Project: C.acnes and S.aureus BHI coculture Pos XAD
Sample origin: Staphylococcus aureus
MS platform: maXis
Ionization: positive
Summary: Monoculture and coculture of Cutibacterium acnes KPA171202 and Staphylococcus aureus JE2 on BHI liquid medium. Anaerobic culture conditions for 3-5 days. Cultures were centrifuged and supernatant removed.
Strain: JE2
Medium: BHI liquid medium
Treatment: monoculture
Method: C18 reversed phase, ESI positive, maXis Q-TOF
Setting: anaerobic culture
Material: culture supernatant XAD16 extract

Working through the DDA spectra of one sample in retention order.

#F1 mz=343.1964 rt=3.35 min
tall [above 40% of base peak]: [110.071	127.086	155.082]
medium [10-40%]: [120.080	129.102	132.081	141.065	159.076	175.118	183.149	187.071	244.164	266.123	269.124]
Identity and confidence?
Likely formula C15H26N4O5 ([M+H]+, ion C15H27N4O5+). Class: Polypeptides.
Peaks:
  110.071 C5H8N3+
  120.080 C8H10N+
  127.086 C6H11N2O+
  129.102 C6H13N2O+
  132.081 C9H10N+
  141.065 C6H9N2O2+
  155.082 C7H11N2O2+ (loss of C8H16N2O3)
  159.076 C6H11N2O3+ (loss of C9H16N2O2)
  175.118 C6H15N4O2+ (loss of C9H12O3)
  183.149 C10H19N2O+ (loss of C5H8N2O4)
  187.071 C7H11N2O4+ (loss of C8H16N2O)
  244.164 C11H22N3O3+ (loss of C4H5NO2)
  269.124 C11H17N4O4+ (loss of C4H10O)

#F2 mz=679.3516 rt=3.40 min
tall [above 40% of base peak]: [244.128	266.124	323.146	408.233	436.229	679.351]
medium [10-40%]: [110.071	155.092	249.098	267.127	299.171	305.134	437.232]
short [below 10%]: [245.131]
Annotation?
Likely formula C29H46N10O9 ([M+H]+, ion C29H47N10O9+). Class: Polypeptides.
Structure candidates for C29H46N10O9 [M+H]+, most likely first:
  CC(C)CC(NC(=O)CNC(=O)C(CCC(N)=O)NC(=O)C(N)Cc1cnc[nH]1)C(=O)N1CCCC1C(=O)NC(CCC(N)=O)C(=O)O (0.46)
  CCC(C)C(NC(=O)CNC(=O)C(CCC(N)=O)NC(=O)C(N)Cc1cnc[nH]1)C(=O)N1CCCC1C(=O)NC(CCC(N)=O)C(=O)O (in silico) (0.05)
  something else (0.49)
Peaks:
  110.071 C5H8N3+
  155.092 C6H11N4O+
  266.124 C11H16N5O3+
  679.351 precursor

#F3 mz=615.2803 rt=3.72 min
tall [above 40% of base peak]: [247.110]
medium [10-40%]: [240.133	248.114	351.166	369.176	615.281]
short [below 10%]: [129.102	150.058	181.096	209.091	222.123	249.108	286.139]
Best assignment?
Likely formula C26H42N6O9S ([M+H]+, ion C26H43N6O9S+).
Structure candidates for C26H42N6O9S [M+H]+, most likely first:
  CSCCC(NC(=O)C1CCCN1C(=O)C(CCC(=O)O)NC(=O)C(CCCCN)NC(=O)C1CCC(=O)N1)C(=O)O (in silico) (0.23)
  something else (0.77)
Peaks:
  129.102 C6H13N2O+
  150.058 C5H12NO2S+
  181.096 C9H13N2O2+
  209.091 C10H13N2O3+
  222.123 C11H16N3O2+
  240.133 C11H18N3O3+
  286.139 C12H20N3O5+
  351.166 C16H23N4O5+
  369.176 C16H25N4O6+
  615.281 precursor

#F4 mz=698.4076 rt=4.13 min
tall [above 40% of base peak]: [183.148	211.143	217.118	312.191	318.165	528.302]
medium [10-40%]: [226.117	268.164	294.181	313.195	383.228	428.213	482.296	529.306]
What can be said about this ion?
Likely formula C32H55N7O10 ([M+H]+, ion C32H56N7O10+). Class: Polypeptides.
Peaks:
  183.148 C10H19N2O+
  211.143 C11H19N2O2+
  226.117 C10H16N3O3+
  268.164 C13H22N3O3+
  294.181 C15H24N3O3+
  383.228 C18H31N4O5+
  428.213 C18H30N5O7+

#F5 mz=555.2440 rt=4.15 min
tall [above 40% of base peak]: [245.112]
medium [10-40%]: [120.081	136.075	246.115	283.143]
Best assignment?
Ion formula C28H35N4O8+; adduct and structure open. Class: Polypeptides.
Peaks:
  120.081 C8H10N+
  136.075 C8H10NO+
  245.112 C10H17N2O5+
  283.143 C17H19N2O2+
